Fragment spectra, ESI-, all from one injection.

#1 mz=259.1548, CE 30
57.0345, 195 <C3H5O->
59.0138, 498 <C2H3O2->
80.9095, 153
87.0086, 1000 <C3H3O3->
99.0450, 257 <C5H7O2->
129.0916, 155 <C7H13O2->
143.0720, 278 <C7H11O3->
259.1556, 632 <precursor>
-> Ion formula C13H23O5-; adduct and structure open. Confidence 1.00. Elutes at 10.2 min.

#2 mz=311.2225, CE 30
59.0138, 681 <C2H3O2->
76.0511, 471
119.8589, 414
223.2072, 879 <C15H27O->
238.0940, 466
267.1956, 724 <C16H27O3->
311.2223, 1000 <precursor>
-> Ion formula C18H31O4-; adduct and structure open. May be an in-source fragment. Confidence 0.97. Elutes at 10.2 min.

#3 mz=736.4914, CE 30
140.0117, 83 <C2H7NO4P->
196.0379, 57 <C5H11NO5P->
203.1805, 38
255.2329, 696 <C16H31O2->
256.2362, 38
257.2273, 203 <C19H29->
301.2172, 1000 <C20H29O2->
302.2207, 59
434.2675, 25
452.2782, 115 <C21H43NO7P->
736.4916, 95 <precursor>
-> PE 16:0_20:5, C41H72NO8P, [M-H]-; phosphatidylethanolamine by its class-specific fragments. Elutes at 10.2 min.

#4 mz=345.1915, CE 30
55.9554, 161
57.0346, 175 <C3H5O->
59.0138, 1000 <C2H3O2->
87.0085, 194 <C3H3O3->
113.0611, 351 <C6H9O2->
164.8510, 158
-> Ion formula C17H29O7-; adduct and structure open. Confidence 0.98. Elutes at 10.1 min.

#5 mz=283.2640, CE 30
57.0344, 9 <C3H5O->
83.0501, 11 <C5H7O->
101.8863, 6
155.1312, 7
283.2640, 1000 <precursor>
-> Ion formula C18H35O2-; adduct and structure open. May be an in-source fragment. Confidence 0.98. Elutes at 10.2 min.

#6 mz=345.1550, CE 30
57.0349, 264 <C3H5O->
59.0138, 1000 <C2H3O2->
97.0113, 180
113.0604, 256 <C6H9O2->
192.8381, 192
272.2023, 180
291.1488, 207
-> Ion formula C16H25O8-; adduct and structure open. Confidence 0.97. Elutes at 10.2 min.

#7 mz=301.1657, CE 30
59.0139, 643 <C2H3O2->
87.0087, 304 <C3H3O3->
99.0447, 135 <C5H7O2->
217.0741, 169
301.1669, 1000 <precursor>
-> Ion formula C15H25O6-; adduct and structure open. Confidence 1.00. Elutes at 10.2 min.

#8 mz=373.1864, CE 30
59.0138, 1000 <C2H3O2->
87.0087, 274 <C3H3O3->
113.0597, 212
137.0085, 190 <C3H5O6->
261.9136, 215
320.6874, 197
-> Ion formula C18H29O8-; adduct and structure open. Confidence 0.98. Elutes at 10.2 min.

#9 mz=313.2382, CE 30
59.0138, 1000 <C2H3O2->
73.0295, 241 <C3H5O2->
87.0085, 475 <C3H3O3->
91.0219, 492
142.8561, 257
313.2388, 792 <precursor>
-> Ion formula C18H33O4-; adduct and structure open. Confidence 0.90. Elutes at 10.2 min.

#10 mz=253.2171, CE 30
68.0345, 117
68.9564, 122
151.0774, 133
209.1543, 752 <C13H21O2->
213.7952, 129
245.9797, 115
253.2167, 1000 <precursor>
-> Ion formula C16H29O2-; adduct and structure open. May be an in-source fragment. Confidence 0.95. Elutes at 10.2 min.

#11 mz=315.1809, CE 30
57.0347, 146 <C3H5O->
59.0137, 1000 <C2H3O2->
87.0085, 221 <C3H3O3->
126.0822, 155
126.8611, 163
297.7864, 160
-> Ion formula C16H27O6-; adduct and structure open. Confidence 0.93. Elutes at 10.2 min.

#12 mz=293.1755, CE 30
105.8527, 314
108.8726, 403
193.1600, 1000 <C13H21O->
229.2205, 441
249.1867, 721 <C16H25O2->
256.1392, 342
293.1750, 388 <precursor>
-> Ion formula C17H25O4-; adduct and structure open. Confidence 0.93. Elutes at 10.2 min.

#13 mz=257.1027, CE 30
59.0135, 539 <C2H3O2->
68.0115, 398
87.0087, 833 <C3H3O3->
97.0660, 521 <C6H9O->
107.1058, 397
153.0926, 614 <C9H13O2->
155.0715, 562 <C8H11O3->
257.1037, 1000 <precursor>
-> Ion formula C12H17O6-; adduct and structure open. Confidence 0.99. Elutes at 10.2 min.

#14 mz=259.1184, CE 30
57.0347, 163 <C3H5O->
59.0139, 518 <C2H3O2->
66.0949, 127
87.0085, 822 <C3H3O3->
143.0716, 175 <C7H11O3->
155.1073, 162 <C9H15O2->
170.0864, 137
198.1698, 165
259.1192, 1000 <precursor>
-> Ion formula C12H19O6-; adduct and structure open. Confidence 0.99. Elutes at 10.2 min.

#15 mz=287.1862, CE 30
59.0138, 1000 <C2H3O2->
85.8960, 44
87.0086, 58 <C3H3O3->
99.0451, 55 <C5H7O2->
203.9719, 65
227.9737, 140
287.1876, 88 <precursor>
-> Ion formula C15H27O5-; adduct and structure open. This ion alone may not settle the call. Confidence 0.91. Elutes at 10.2 min.

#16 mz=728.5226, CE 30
168.0432, 72 <C4H11NO4P->
239.2009, 71 <C15H27O2->
241.2174, 397 <C15H29O2->
242.2200, 42
253.2167, 288 <C16H29O2->
265.2176, 105 <C17H29O2->
267.2336, 110 <C17H31O2->
279.2327, 1000 <C18H31O2->
279.2686, 73 <C19H35O->
280.2380, 55
281.2487, 210 <C18H33O2->
466.2944, 43 <C22H45NO7P->
569.5220, 44
728.5196, 100 <precursor>
-> Ion formula C40H75NO8P-; adduct and structure open. Confidence 1.00. Elutes at 10.2 min.

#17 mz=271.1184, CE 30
57.0345, 391 <C3H5O->
59.0139, 425 <C2H3O2->
60.0877, 322
87.0086, 390 <C3H3O3->
227.1288, 357 <C12H19O4->
271.1192, 1000 <precursor>
-> Ion formula C13H19O6-; adduct and structure open. Confidence 0.90. Elutes at 10.2 min.
Possible structures for C13H20O6 [M-H]- (probability): O=CC1C=CCC(C2OC(CO)C(O)C(O)C2O)C1 9% | 3,11-dioxotridecanedioic acid, O=C(O)CC(=O)CCCCCCCC(=O)CC(=O)O 4% | 2,8-bis(2-hydroxyethyl)nona-2,7-dienedioic acid, O=C(O)C(=CCCCC=C(CCO)C(=O)O)CCO 4% | Asperitaconic acid B, C=C(C(=O)O)C(CCCCCCOC(C)=O)C(=O)O 4% | none of these 79%

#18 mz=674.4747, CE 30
87.0086, 223 <C3H3O3->
103.1130, 103 <C6H15O->
225.1862, 258 <C14H25O2->
226.1885, 119
227.2024, 481 <C14H27O2->
241.2176, 425 <C15H29O2->
242.2226, 227
246.8351, 133
253.2177, 450 <C16H29O2->
254.2206, 133
254.2575, 123
267.2321, 1000 <C17H31O2->
269.2499, 144
281.2498, 550
282.2529, 361
674.4799, 190 <precursor>
-> Ion C36H69NO8P-, likely [M-H]- of C36H70NO8P; structure open. Likely class: Glycerophospholipids. Confidence 0.95. Elutes at 10.2 min.

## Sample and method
Organism or sample type: Caenorhabditis elegans
Mass spectrometer: Thermo Orbitrap ID-X Tribrid
Study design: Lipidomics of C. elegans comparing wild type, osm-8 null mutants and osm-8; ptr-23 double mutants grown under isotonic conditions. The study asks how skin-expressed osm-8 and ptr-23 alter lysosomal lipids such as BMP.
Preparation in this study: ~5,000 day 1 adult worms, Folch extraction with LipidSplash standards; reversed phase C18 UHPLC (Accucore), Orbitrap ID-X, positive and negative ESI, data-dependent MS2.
Material: whole worms (day 1 adults)
Method: negative mode lipidomics, C18
Genotype: wild type
Medium: NGM plates with OP50, 51 mM NaCl
Time: day 1 adult
Title: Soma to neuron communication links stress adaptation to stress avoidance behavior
